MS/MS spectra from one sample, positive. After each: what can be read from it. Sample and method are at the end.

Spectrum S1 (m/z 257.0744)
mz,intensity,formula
112.0995,9,
167.0856,16,
182.0965,14,
183.1001,3,
184.9948,3,
205.8748,3,
218.9031,3,
235.8514,3,
239.0639,35,C8H12N2NaO5+
257.0744,100,C8H14N2NaO6+ (precursor)
Annotation?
The ion is C8H14N2NaO6+. This ion alone may not settle the call. Retention time: 1.4 min.

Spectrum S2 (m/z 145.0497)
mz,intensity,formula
71.0494,25,C4H7O+
81.0336,13,C5H5O+
84.0445,8,
84.9598,8,
85.0285,10,C4H5O2+
99.0441,100,C5H7O2+
100.1121,18,
122.0194,12,
127.0392,25,C6H7O3+
145.0497,16,C6H9O4+ (precursor)
Best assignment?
The ion is C6H9O4+. Retention time: 1.5 min.

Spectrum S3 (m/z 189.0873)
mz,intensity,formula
56.0500,19,C3H6N+
58.0656,10,C3H8N+
70.0654,4,
102.0550,100,C4H8NO2+
103.0584,4,
114.0552,4,
130.0740,4,
143.0817,7,C6H11N2O2+
146.0603,4,
189.0873,18,C7H13N2O4+ (precursor)
What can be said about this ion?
The ion is C7H13N2O4+. Class: Carboxylic acids and derivatives. Possibly formed in the source. Retention time: 1.5 min.

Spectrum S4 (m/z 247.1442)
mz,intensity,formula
60.0812,56,C3H10N+
85.0285,73,
86.0318,8,
124.0872,6,
132.0659,12,
146.0603,43,C9H8NO+
160.0604,17,
187.0970,11,
188.0709,100,C11H10NO2+
189.0744,13,
Identity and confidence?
Formula C14H18N2O2, ion [M+H]+. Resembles Hypaphorine (C[N+](C)(C)C(Cc1c[nH]c2ccccc12)C(=O)[O-]) but not peak for peak; possibly an isomer. Retention time: 1.6 min.

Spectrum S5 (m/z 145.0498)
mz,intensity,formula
71.0495,25,C4H7O+
81.0337,15,C5H5O+
84.9598,11,
85.0285,11,C4H5O2+
99.0441,100,C5H7O2+
100.0475,6,
100.1121,19,
122.0194,11,
127.0392,21,C6H7O3+
145.0498,17,C6H9O4+ (precursor)
Identity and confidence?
The ion is C6H9O4+. Retention time: 1.7 min.

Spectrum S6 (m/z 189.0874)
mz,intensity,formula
56.0500,22,C3H6N+
58.0656,11,C3H8N+
70.0654,4,
72.0811,3,
102.0551,100,C4H8NO2+
103.0584,4,
114.0551,4,C5H8NO2+
132.0659,2,
143.0818,4,C6H11N2O2+
189.0874,17,C7H13N2O4+ (precursor)
What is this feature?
The ion is C7H13N2O4+. Class: Carboxylic acids and derivatives. Possibly formed in the source. Retention time: 1.7 min.

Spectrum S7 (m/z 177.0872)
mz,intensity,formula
55.9349,3,
56.0500,26,C3H6N+
102.0551,100,C4H8NO2+
103.0584,6,
128.9511,15,
131.0818,7,C5H11N2O2+
135.9458,6,
146.9617,4,
159.0763,3,
177.0872,10,C6H13N2O4+ (precursor)
What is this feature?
The ion is C6H13N2O4+. This ion alone may not settle the call. Retention time: 1.7 min.

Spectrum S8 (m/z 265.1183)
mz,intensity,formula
83.0606,4,C4H7N2+
84.0445,20,C4H6NO+
91.0543,14,C7H7+ benzyl/tropylium
101.0711,4,C4H9N2O+
129.0661,14,C5H9N2O2+
130.0502,100,C5H8NO3+ (*C(CCC(N)=O)C(=O)O)
131.0536,6,
136.0761,17,C8H10NO+ (*NC(=O)Cc1ccccc1)
147.0766,11,C5H11N2O3+ (*NC(CCC(N)=O)C(=O)O)
265.1170,3,C13H17N2O4+ (precursor)
Annotation?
Putatively Phenylacetylglutamine (C13H16N2O4, [M+H]+): c1(CC(=O)NC(CCC(N)=O)C(=O)O)ccccc1. Retention time: 1.9 min.

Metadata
Species: Homo sapiens
Mass spectrometer: Q Exactive
Study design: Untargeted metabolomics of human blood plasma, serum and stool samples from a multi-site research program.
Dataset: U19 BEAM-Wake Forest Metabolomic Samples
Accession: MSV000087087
